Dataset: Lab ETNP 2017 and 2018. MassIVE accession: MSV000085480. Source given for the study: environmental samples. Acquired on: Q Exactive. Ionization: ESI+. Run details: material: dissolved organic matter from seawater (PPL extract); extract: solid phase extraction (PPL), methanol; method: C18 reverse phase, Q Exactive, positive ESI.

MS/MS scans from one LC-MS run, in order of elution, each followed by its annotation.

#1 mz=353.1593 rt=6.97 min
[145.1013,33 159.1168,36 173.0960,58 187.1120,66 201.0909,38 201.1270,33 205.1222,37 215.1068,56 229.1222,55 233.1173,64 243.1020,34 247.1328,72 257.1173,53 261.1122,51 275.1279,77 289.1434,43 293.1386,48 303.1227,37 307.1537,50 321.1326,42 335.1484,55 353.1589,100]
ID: Likely formula C18H24O7 ([M+H]+, ion C18H25O7+).
Fragment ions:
  145.1013: C11H13+
  159.1168: C12H15+
  173.0960: C12H13O+
  187.1120: C13H15O+
  201.0909: C13H13O2+
  201.1270: C14H17O+
  205.1222: C13H17O2+
  215.1068: C14H15O2+
  229.1222: C15H17O2+
  233.1173: C14H17O3+
  243.1020: C15H15O3+
  247.1328: C15H19O3+
  257.1173: C16H17O3+
  261.1122: C15H17O4+
  275.1279: C16H19O4+
  289.1434: C17H21O4+
  293.1386: C16H21O5+
  303.1227: C17H19O5+
  307.1537: C17H23O5+
  321.1326: C17H21O6+
  335.1484: C18H23O6+
  353.1589: precursor

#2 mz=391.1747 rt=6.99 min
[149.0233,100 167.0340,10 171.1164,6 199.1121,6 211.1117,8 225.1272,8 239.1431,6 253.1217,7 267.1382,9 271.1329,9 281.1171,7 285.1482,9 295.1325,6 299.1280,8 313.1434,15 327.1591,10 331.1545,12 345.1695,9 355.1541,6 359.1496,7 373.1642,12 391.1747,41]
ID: The ion is C21H27O7+.
Fragment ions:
  149.0233: C8H5O3+
  167.0340: C8H7O4+
  171.1164: C13H15+
  199.1121: C14H15O+
  211.1117: C15H15O+
  225.1272: C16H17O+
  239.1431: C17H19O+
  253.1217: C17H17O2+
  267.1382: C18H19O2+
  271.1329: C17H19O3+
  281.1171: C18H17O3+
  285.1482: C18H21O3+
  295.1325: C19H19O3+
  299.1280: C18H19O4+
  313.1434: C19H21O4+
  327.1591: C20H23O4+
  331.1545: C19H23O5+
  345.1695: C20H25O5+
  355.1541: C21H23O5+
  359.1496: C20H23O6+
  373.1642: C21H25O6+
  391.1747: precursor

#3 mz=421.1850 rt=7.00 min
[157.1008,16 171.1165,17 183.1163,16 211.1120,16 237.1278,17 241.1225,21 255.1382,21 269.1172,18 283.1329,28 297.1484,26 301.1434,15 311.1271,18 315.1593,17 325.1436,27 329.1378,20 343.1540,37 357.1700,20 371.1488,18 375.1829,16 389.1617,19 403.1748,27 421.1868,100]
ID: Likely formula C22H28O8 ([M+H]+, ion C22H29O8+).
Fragment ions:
  157.1008: C12H13+
  171.1165: C13H15+
  183.1163: C14H15+
  211.1120: C15H15O+
  237.1278: C17H17O+
  241.1225: C16H17O2+
  255.1382: C17H19O2+
  269.1172: C17H17O3+
  283.1329: C18H19O3+
  297.1484: C19H21O3+
  301.1434: C18H21O4+
  311.1271: C19H19O4+
  315.1593: C19H23O4+
  325.1436: C20H21O4+
  329.1378: C19H21O5+
  343.1540: C20H23O5+
  357.1700: C21H25O5+
  371.1488: C21H23O6+
  403.1748: C22H27O7+
  421.1868: precursor

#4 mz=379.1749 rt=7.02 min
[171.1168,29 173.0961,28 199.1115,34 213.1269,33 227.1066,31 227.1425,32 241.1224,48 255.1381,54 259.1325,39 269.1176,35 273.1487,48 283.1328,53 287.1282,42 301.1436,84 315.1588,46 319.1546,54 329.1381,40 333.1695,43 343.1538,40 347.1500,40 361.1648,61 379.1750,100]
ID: The ion is C20H27O7+.
Fragment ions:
  171.1168: C13H15+
  173.0961: C12H13O+
  199.1115: C14H15O+
  213.1269: C15H17O+
  227.1066: C15H15O2+
  227.1425: C16H19O+
  241.1224: C16H17O2+
  255.1381: C17H19O2+
  259.1325: C16H19O3+
  269.1176: C17H17O3+
  273.1487: C17H21O3+
  283.1328: C18H19O3+
  287.1282: C17H19O4+
  301.1436: C18H21O4+
  315.1588: C19H23O4+
  319.1546: C18H23O5+
  329.1381: C19H21O5+
  333.1695: C19H25O5+
  343.1538: C20H23O5+
  361.1648: C20H25O6+
  379.1750: precursor

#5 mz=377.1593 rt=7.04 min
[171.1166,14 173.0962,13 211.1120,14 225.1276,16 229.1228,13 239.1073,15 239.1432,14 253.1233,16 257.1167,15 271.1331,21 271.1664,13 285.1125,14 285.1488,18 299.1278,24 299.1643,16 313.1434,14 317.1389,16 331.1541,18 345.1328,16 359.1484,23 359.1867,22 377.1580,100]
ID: The ion is C20H25O7+. Possibly formed in the source.
Fragment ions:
  171.1166: C13H15+
  173.0962: C12H13O+
  211.1120: C15H15O+
  225.1276: C16H17O+
  229.1228: C15H17O2+
  239.1073: C16H15O2+
  239.1432: C17H19O+
  257.1167: C16H17O3+
  271.1331: C17H19O3+
  285.1125: C17H17O4+
  285.1488: C18H21O3+
  299.1278: C18H19O4+
  299.1643: C19H23O3+
  313.1434: C19H21O4+
  317.1389: C18H21O5+
  331.1541: C19H23O5+
  345.1328: C19H21O6+
  359.1484: C20H23O6+
  377.1580: precursor
